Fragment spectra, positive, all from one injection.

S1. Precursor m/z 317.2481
{"mzs": [81.0701,93.0699,95.0856,105.0700,107.0856,109.1012,121.1012,131.0855,133.1012,135.1168,145.1013,147.1169,149.0963,159.1169,161.1327,187.1482,253.1588,253.1949,271.2055,281.2259,299.2365,317.2474], "intensities": [61,48,68,44,56,53,56,51,62,74,48,74,56,49,63,53,72,46,100,83,85,85], "ann": ["C6H9+","C7H9+","C7H11+","C8H9+","C8H11+","C8H13+","","C10H11+","","C10H15+","C11H13+","C11H15+","C10H13O+","C12H15+","C12H17+","C14H19+","","C19H25+","C19H27O+","C21H29+","C21H31O+","C21H33O2+ precursor"]}
C21H33O2+; most likely C21H32O2 as [M+H]+. No structure assigned. Eluted at 208 s.
Candidates for C21H32O2 [M+H]+, with the chance of each: 5beta-pregnan-3,20-dione, CC(=O)C1CCC2C3CCC4CC(=O)CCC4(C)C3CCC12C (40%); CC12CCC(O)CC1=CCC1C2CCC2(C)C1CCC21CCO1 (13%); other (47%)

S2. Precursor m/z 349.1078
{"mzs": [81.0701,85.0650,93.0699,95.0855,107.0856,109.1012,121.1011,145.1012,147.1169,159.1172,253.1951,257.1282,269.1146,271.2053,285.1226,285.1849,295.2038,313.2154,317.1498,331.1899,331.2267,349.1084], "intensities": [5,7,4,5,5,4,5,4,4,4,4,4,13,4,6,7,10,9,4,10,5,100], "ann": ["C6H9+","C5H9O+","C7H9+","C7H11+","C8H11+","C8H13+","","C11H13+","C11H15+","C12H15+","","","C15H18NaO3+","","","","","","","","","C16H22NaO5S+ precursor"]}
C16H22NaO5S+; most likely C16H22O5S as [M+Na]+. No structure assigned. Eluted at 214 s.

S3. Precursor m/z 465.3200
{"mzs": [81.0701,93.0700,95.0856,107.0857,109.1013,119.0856,121.1013,133.1012,145.1012,147.1169,157.1013,159.1171,161.1327,253.1954,307.2418,325.2525,335.2369,393.2791,411.2894,412.2913,429.2998,430.3020], "intensities": [66,42,79,59,64,45,54,46,62,69,43,62,43,48,55,41,41,39,98,46,100,59], "ann": ["C6H9+","C7H9+","C7H11+","C8H11+","C8H13+","C9H11+","","","C11H13+","C11H15+","C12H13+","C12H15+","C12H17+","C19H25+","","","C24H31O+","C27H37O2+","C27H39O3+","","C27H41O4+",""]}
The ion is C27H45O6+. Likely class: Steroids and steroid derivatives. Eluted at 210 s.

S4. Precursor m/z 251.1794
{"mzs": [56.9652,57.0703,104.1068,153.0697,165.0694,167.0857,168.0889,179.0858,180.0923,181.1013,182.1051,193.1012,194.1092,195.1166,207.1171,208.1248,209.1326,210.1360,222.1403,223.1481,251.1795], "intensities": [1,1,1,1,1,20,3,2,2,5,1,3,2,1,2,7,70,13,1,1,100], "ann": ["","","","","","C13H11+","","","","C14H13+","","","","","","C16H16+•","C16H17+","","","","C19H23+ precursor"]}
The ion is C19H23+. Eluted at 212 s.

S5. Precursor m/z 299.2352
{"mzs": [81.0701,95.0855,107.0855,109.1012,119.0856,121.1012,133.1012,135.1167,145.1012,147.1168,149.1324,159.1170,161.1325,173.1326,185.1325,199.1481,201.1637,241.1951,271.2417,281.2260,282.2292,299.2364], "intensities": [18,20,15,18,11,26,14,19,23,18,12,20,15,13,16,11,11,11,15,73,19,100], "ann": ["C6H9+","C7H11+","C8H11+","C8H13+","C9H11+","","","C10H15+","C11H13+","C11H15+","C11H17+","C12H15+","C12H17+","C13H17+","C14H17+","C15H19+","C15H21+","C18H25+","C20H31+","C21H29+","","C21H31O+ precursor"]}
The ion is C21H31O+. Likely class: Steroids and steroid derivatives. Possibly an in-source product of S1. Eluted at 206 s.

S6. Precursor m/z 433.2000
{"mzs": [81.0701,95.0856,101.0234,109.1013,124.0757,138.0914,148.0757,166.0864,202.0862,206.0813,220.0971,248.0918,266.1022,267.1053,276.0864,290.1019,294.0969,295.1004,308.1126,415.1866,416.1699,433.1962], "intensities": [9,10,20,11,12,15,14,65,12,21,18,22,100,15,9,18,60,10,9,9,10,28], "ann": ["C6H9+","C7H11+","C4H5O3+","C8H13+","C7H10NO+","C8H12NO+","C9H10NO+","C9H12NO2+","C12H12NO2+","C11H12NO3+","C12H14NO3+","C13H14NO4+","C13H16NO5+","","C14H14NO5+","C15H16NO5+","C14H16NO6+","","C15H18NO6+","C22H27N2O6+","C22H26NO7+","C22H29N2O7+ precursor"]}
The ion is C22H29N2O7+. Eluted at 208 s.

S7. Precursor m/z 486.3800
{"mzs": [81.0692,95.0855,105.0699,107.0856,109.1012,119.0855,121.1012,133.1012,145.1012,147.1168,159.1169,161.1327,171.1168,173.1326,253.1948,330.0944,379.2996,380.3028,397.3102,398.3137,415.3209,416.3238], "intensities": [19,17,12,20,35,12,17,13,19,15,20,11,15,11,24,11,74,22,93,32,100,32], "ann": ["C6H9+","C7H11+","C8H9+","C8H11+","C8H13+","C9H11+","","","C11H13+","C11H15+","C12H15+","C12H17+","C13H15+","C13H17+","C19H25+","","","","C27H41O2+","","C27H43O3+",""]}
C27H52NO6+; most likely C27H48O6 as [M+NH4]+. No structure assigned. Likely class: Steroids and steroid derivatives. Eluted at 205 s.

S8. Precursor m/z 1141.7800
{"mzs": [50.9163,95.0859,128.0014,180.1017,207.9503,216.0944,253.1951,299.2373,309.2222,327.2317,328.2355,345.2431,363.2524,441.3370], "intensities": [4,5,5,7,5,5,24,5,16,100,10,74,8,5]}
No annotation. Eluted at 208 s.

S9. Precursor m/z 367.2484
{"mzs": [81.0701,93.0700,95.0856,105.0699,107.0855,109.1012,119.0856,121.1012,133.1012,145.1012,147.1169,157.1012,159.1169,175.1120,253.1952,269.1901,285.1848,295.2051,313.2153,331.2265,332.2298,367.2504], "intensities": [15,13,16,14,17,15,13,12,13,13,17,13,15,14,13,15,19,22,33,100,23,18], "ann": ["C6H9+","C7H9+","C7H11+","C8H9+","C8H11+","C8H13+","C9H11+","","","C11H13+","C11H15+","C12H13+","C12H15+","C12H15O+","C19H25+","C19H25O+","C19H25O2+","C21H27O+","C21H29O2+","C21H31O3+","","C21H35O5+ precursor"]}
C21H35O5+; most likely C21H34O5 as [M+H]+. No structure assigned. Likely class: Steroids and steroid derivatives. Eluted at 211 s.
Candidates for C21H34O5 [M+H]+, with the chance of each: Cortolone, CC12CCC(O)CC1CCC1C2C(=O)CC2(C)C1CCC2(O)C(O)CO (36%); CC12CC(=O)C3C(CCC4C(O)C(O)CCC43C)C1CCC2C(O)CO (in silico) (3%); other (61%)

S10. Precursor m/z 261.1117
{"mzs": [55.0184,55.0548,56.9653,69.0703,81.0701,86.0602,91.0543,95.0492,97.1013,119.0492,120.0478,125.0962,137.0599,147.0442,148.0520,165.0548,187.1102,201.0905,215.1073,243.1017,244.1370,261.1120], "intensities": [7,4,2,2,2,9,2,3,5,6,9,39,2,4,4,10,2,2,2,7,4,100], "ann": ["C3H3O+","C4H7+","","C5H9+","C6H9+","","C7H7+","C6H7O+","C7H13+","C8H7O+","","C8H13O+","C8H9O2+","C9H7O2+","","C9H9O3+","","C13H13O2+","C14H15O2+","C15H15O3+","","C15H17O4+ precursor"]}
The ion is C15H17O4+. Eluted at 216 s.

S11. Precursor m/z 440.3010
{"mzs": [81.0701,93.0700,95.0856,107.0857,109.1013,119.0857,121.1011,133.1012,135.1168,145.1012,157.1013,159.1169,209.1327,333.2213,351.2325,352.2357,369.2429,387.2533,388.2565,405.2645,409.2433,409.7435], "intensities": [45,26,46,34,27,26,24,23,22,24,25,29,31,47,100,26,74,86,21,37,46,22], "ann": ["C6H9+","C7H9+","C7H11+","C8H11+","C8H13+","C9H11+","","","C10H15+","C11H13+","C12H13+","C12H15+","C16H17+","","C24H31O2+","","C24H33O3+","C24H35O4+","","C24H37O5+","",""]}
C24H42NO6+; most likely C24H38O6 as [M+NH4]+. No structure assigned. Likely class: Steroids and steroid derivatives. Eluted at 209 s.
Candidates for C24H38O6 [M+NH4]+, with the chance of each: CC(CCC(=O)O)C1CCC2C3C(=O)C(O)C4CC(O)CCC4(C)C3CC(O)C12C (15%); CC(CCC(=O)O)C1CCC2C3C(O)CC4CC(=O)C(O)CC4(C)C3CC(O)C12C (3%); other (82%)

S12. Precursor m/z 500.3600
{"mzs": [81.0700,93.0699,95.0855,107.0855,109.1013,113.0960,119.0856,121.1011,131.0855,133.1012,145.1011,147.1168,157.1012,159.1168,161.1324,173.1326,211.1481,253.1968,411.2896,412.2929,429.3005,430.3039], "intensities": [17,9,17,11,12,10,9,11,9,10,12,9,17,19,12,9,10,10,100,32,76,24], "ann": ["C6H9+","C7H9+","C7H11+","C8H11+","C8H13+","C7H13O+","C9H11+","","C10H11+","","C11H13+","C11H15+","C12H13+","C12H15+","C12H17+","C13H17+","C16H19+","C19H25+","C27H39O3+","","C27H41O4+",""]}
C27H50NO7+; most likely C27H46O7 as [M+NH4]+. No structure assigned. Likely class: Steroids and steroid derivatives. Eluted at 205 s.

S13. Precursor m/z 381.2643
{"mzs": [81.0701,105.0699,107.0855,119.0855,121.1011,133.1011,145.1011,147.1168,159.1169,161.1326,171.1168,173.1325,185.1325,253.1948,254.1990,271.2051,281.2257,299.2363,309.2203,327.2315,328.2348,345.2430], "intensities": [23,13,15,12,16,14,17,18,35,21,12,19,12,73,19,14,17,13,15,100,30,13], "ann": ["C6H9+","C8H9+","C8H11+","C9H11+","","","C11H13+","C11H15+","C12H15+","C12H17+","C13H15+","C13H17+","C14H17+","","","","C21H29+","","","C22H31O2+","","C22H33O3+"]}
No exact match. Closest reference: Muricholic acid, CC(CCC(=O)O)C1CCC2C3C(O)C(O)C4CC(O)CCC4(C)C3CCC12C ([M+H]+ 409.2949), shifted by -28.0313 (-C2H4). Formula C22H36O5, [M+H]+. Treat the relationship as a lead only. Eluted at 206 s.

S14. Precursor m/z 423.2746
{"mzs": [95.0857,145.1014,147.1170,157.1013,159.1170,185.1326,197.1326,243.1380,251.1796,253.1952,269.1901,271.2055,323.2369,341.2476,351.2323,352.2357,353.2478,369.2427,370.2449,371.2583,387.2534,405.2652], "intensities": [36,28,28,23,28,23,27,43,25,34,46,24,22,22,86,25,73,100,26,48,82,25], "ann": ["C7H11+","C11H13+","C11H15+","C12H13+","C12H15+","C14H17+","C15H17+","","","","","C19H27O+","C23H31O+","C23H33O2+","C24H31O2+","","","C24H33O3+","","","C24H35O4+","C24H37O5+"]}
Tentative composition C24H39O6+. Eluted at 212 s.
Candidates for C24H38O6 [M+H]+, with the chance of each: CC(CCC(=O)O)C1CCC2C3C(=O)C(O)C4CC(O)CCC4(C)C3CC(O)C12C (8%); CC(CCC(=O)O)C1CCC2C3C(O)CC4CC(O)CCC4(C)C3C(=O)C(O)C12C (7%); other (85%)

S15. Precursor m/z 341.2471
{"mzs": [81.0701,93.0700,95.0856,105.0700,107.0856,119.0856,121.1012,131.0856,133.1013,135.1169,145.1013,147.1170,159.1170,161.1327,171.1169,173.1326,185.1326,199.1482,213.1639,281.2260,323.2367,341.2480], "intensities": [20,11,13,15,18,12,14,10,17,13,15,14,32,21,9,14,10,15,13,19,17,100], "ann": ["C6H9+","C7H9+","C7H11+","C8H9+","C8H11+","C9H11+","","C10H11+","","C10H15+","C11H13+","C11H15+","C12H15+","C12H17+","C13H15+","C13H17+","C14H17+","C15H19+","C16H21+","C21H29+","C23H31O+","C23H33O2+ precursor"]}
The ion is C23H33O2+. Likely class: Steroids and steroid derivatives. May be an in-source fragment of S14. Eluted at 210 s.

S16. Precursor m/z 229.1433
{"mzs": [67.0546,69.0703,81.0701,91.0543,93.0700,97.0649,105.0700,107.0856,109.0648,119.0857,121.1012,123.1169,133.1013,147.1169,148.1202,157.1015,165.1276,166.1310,175.1120,193.1225,211.1326,229.1436], "intensities": [5,4,21,9,4,6,15,5,4,14,12,18,5,91,12,14,43,5,19,7,7,100], "ann": ["C5H7+","C5H9+","C6H9+","C7H7+","C7H9+","C6H9O+","C8H9+","C8H11+","C7H9O+","C9H11+","","C9H15+","","C11H15+","","C12H13+","C11H17O+","","C12H15O+","C12H17O2+","","C12H21O4+ precursor"]}
Level 3: C12H20O4 | [M+H]+ | FA 12:2;O2 or isomer. The places of the oxygens and of any double bond are not determined. Class: fatty acid. Eluted at 209 s.

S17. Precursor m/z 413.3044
{"mzs": [81.0701,93.0701,95.0856,105.0699,107.0857,109.1013,119.0856,121.1012,133.1012,141.0911,145.1013,147.1170,157.1014,159.1170,161.1326,211.1483,253.1948,269.1893,377.2862,395.2958,396.2981,413.3063], "intensities": [57,40,88,28,44,59,31,40,35,31,46,36,30,46,31,40,41,29,30,100,33,84], "ann": ["C6H9+","C7H9+","C7H11+","C8H9+","C8H11+","C8H13+","C9H11+","","","","C11H13+","C11H15+","C12H13+","C12H15+","C12H17+","C16H19+","","C19H25O+","C27H37O+","C27H39O2+","","C27H41O3+ precursor"]}
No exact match. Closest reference: 9-acetyl-17-hydroxy-10,14-dimethyl-20-oxahexacyclo[11.9.0.0<2,10>.0<4,9>.0<14, 19>.0<19,21>]docosane, CC(=O)C12CCCCC1CC1C3CC4OC45CC(O)CCC5(C)C3CCC12C ([M+H-H2O]+ 369.2788), shifted by +44.0262 (+C2H4O). Ion formula C27H41O3+. Treat the relationship as a lead only. Eluted at 217 s.

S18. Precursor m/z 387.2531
{"mzs": [81.0701,93.0700,95.0856,107.0856,119.0855,121.1013,145.1012,147.1168,157.1014,159.1170,171.1168,209.1328,227.1434,253.1951,315.2092,327.2316,333.2213,351.2324,352.2361,369.2426,370.2463,387.2528], "intensities": [25,22,24,22,26,19,28,21,34,34,19,51,34,37,20,52,57,100,27,77,24,98], "ann": ["C6H9+","C7H9+","C7H11+","C8H11+","C9H11+","","C11H13+","C11H15+","C12H13+","C12H15+","C13H15+","C16H17+","C16H19O+","C19H25+","C24H27+","C22H31O2+","C24H29O+","C24H31O2+","","C24H33O3+","","C24H35O4+ precursor"]}
The ion is C24H35O4+. Likely class: Steroids and steroid derivatives. Eluted at 207 s.

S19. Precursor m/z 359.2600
{"mzs": [81.0701,93.0700,95.0856,105.0699,107.0856,109.1013,119.0856,121.1012,133.1012,135.1168,145.1012,147.1169,159.1170,161.1327,173.1326,185.1325,199.1481,281.2260,323.2369,341.2478,342.2513,359.2586], "intensities": [17,11,16,12,17,17,15,24,17,14,14,26,43,27,17,11,15,16,24,100,27,19], "ann": ["C6H9+","C7H9+","C7H11+","C8H9+","C8H11+","C8H13+","C9H11+","","","C10H15+","C11H13+","C11H15+","C12H15+","C12H17+","C13H17+","C14H17+","C15H19+","C21H29+","C23H31O+","C23H33O2+","","C23H35O3+ precursor"]}
The ion is C23H35O3+. Likely class: Steroids and steroid derivatives. Eluted at 210 s.

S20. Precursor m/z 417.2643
{"mzs": [81.0700,93.0699,95.0856,107.0856,109.1012,121.1013,133.1012,135.0804,145.1012,151.0755,159.1170,167.0704,241.1225,255.1378,273.1482,353.2478,363.2319,381.2422,382.2459,399.2531,400.2563,417.2636], "intensities": [38,25,42,61,42,31,26,32,30,27,28,34,27,28,48,30,42,100,35,90,30,46], "ann": ["C6H9+","C7H9+","C7H11+","C8H11+","C8H13+","","","C9H11O+","C11H13+","C9H11O2+","C12H15+","C9H11O3+","C16H17O2+","C17H19O2+","C17H21O3+","C24H33O2+","C25H31O2+","C25H33O3+","","C25H35O4+","","C25H37O5+ precursor"]}
The ion is C25H37O5+. Eluted at 216 s.

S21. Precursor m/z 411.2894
{"mzs": [81.0700,95.0855,101.0597,105.0699,107.0855,109.1012,113.0961,131.0855,133.1011,145.1012,147.1168,155.0855,157.1012,159.1169,171.1168,183.1166,185.1325,197.1325,211.1484,252.1869,253.1957,411.2886], "intensities": [40,26,16,11,16,15,15,16,14,21,14,18,100,25,13,12,11,14,15,14,13,86], "ann": ["C6H9+","C7H11+","C5H9O2+","C8H9+","C8H11+","C8H13+","C7H13O+","C10H11+","","C11H13+","C11H15+","C12H11+","C12H13+","C12H15+","C13H15+","C14H15+","C14H17+","C15H17+","C16H19+","C19H24+•","C19H25+","C27H39O3+ precursor"]}
The ion is C27H39O3+. Likely class: Steroids and steroid derivatives. Eluted at 206 s.

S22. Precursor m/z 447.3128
{"mzs": [81.0701,93.0700,95.0857,105.0699,107.0856,109.1013,119.0856,121.1013,133.1013,145.1013,147.1169,157.1013,159.1170,161.1324,171.1169,253.1951,267.1746,393.2790,411.2902,412.2928,429.3023,430.3020], "intensities": [44,27,48,22,37,41,25,37,28,31,31,30,34,22,24,28,26,27,100,29,73,27], "ann": ["C6H9+","C7H9+","C7H11+","C8H9+","C8H11+","C8H13+","C9H11+","","","C11H13+","C11H15+","C12H13+","C12H15+","C12H17+","C13H15+","","","C27H37O2+","C27H39O3+","","C27H41O4+",""]}
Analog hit: cholic acid | CC(CCC(=O)O)C1CCC2C3C(O)CC4CC(O)CCC4(C)C3CC(O)C12C | [M+H-H2O]+ | delta +56.0262 | +C3H4O. That gives C27H43O5+. The formula is firmer than the structure. Eluted at 207 s.

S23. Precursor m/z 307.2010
{"mzs": [55.0548,83.0857,122.0964,123.0998,126.0913,164.1071,165.1109,180.1020,182.1176,183.1210,247.1804,248.1837,289.1905,307.2010], "intensities": [2,4,34,3,8,11,1,1,100,11,18,4,2,12], "ann": ["","C6H11+","C8H12N+","","C7H12NO+","C10H14NO+","","","C10H16NO2+","","C15H23N2O+","","","C17H27N2O3+ precursor"]}
Tentative composition C17H27N2O3+. Eluted at 210 s.

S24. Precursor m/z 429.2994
{"mzs": [81.0701,93.0700,95.0856,99.0805,105.0700,107.0856,109.1013,113.0962,121.1012,133.1012,145.1012,147.1169,157.1013,159.1171,171.1166,197.1326,253.1953,365.2843,393.2782,411.2888,412.2917,429.3032], "intensities": [41,18,43,29,18,27,30,33,24,21,28,27,27,34,18,17,24,20,18,91,32,100], "ann": ["C6H9+","C7H9+","C7H11+","","C8H9+","C8H11+","C8H13+","","","","C11H13+","C11H15+","C12H13+","C12H15+","C13H15+","C15H17+","C19H25+","C26H37O+","C27H37O2+","C27H39O3+","","C27H41O4+ precursor"]}
Level 3: related to the [M+H-H2O]+ ion of Gitoxigenin, CC12CCC(O)CC1CCC1C2CCC2(C)C(C3=CC(=O)OC3)C(O)CC12O, with +C4H8 (+56.0626 Da). Ion formula C27H41O4+. The scaffold is a hypothesis. Eluted at 211 s.

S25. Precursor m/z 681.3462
{"mzs": [89.0599,107.0492,126.0917,140.0682,148.0738,180.1018,202.0840,217.1078,232.0960,245.1250,301.1518,313.1523,325.1526,329.1474,339.1678,345.1424,346.1461,347.1573,351.1682,439.1833,649.3201,681.3463], "intensities": [10,10,8,22,31,68,9,10,8,23,16,17,20,9,22,88,16,27,9,23,10,100], "ann": ["","C7H7O+","C7H12NO+","","","C10H14NO2+","","C11H13N4O+","","C10H13N8+","","","","","","C19H19F2N2O2+","","","","","C37H39F2N8O+","C38H43F2N8O2+ precursor"]}
Formula only (level 4): C38H42F2N8O2, [M+H]+. Eluted at 215 s.

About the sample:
Species: Rattus norvegicus
Acquired on: Q Exactive
Preparation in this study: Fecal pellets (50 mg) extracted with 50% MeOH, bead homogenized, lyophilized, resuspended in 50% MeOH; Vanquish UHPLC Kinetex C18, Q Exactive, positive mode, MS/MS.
Material: feces
Data set: ONR RatStudy
Accession: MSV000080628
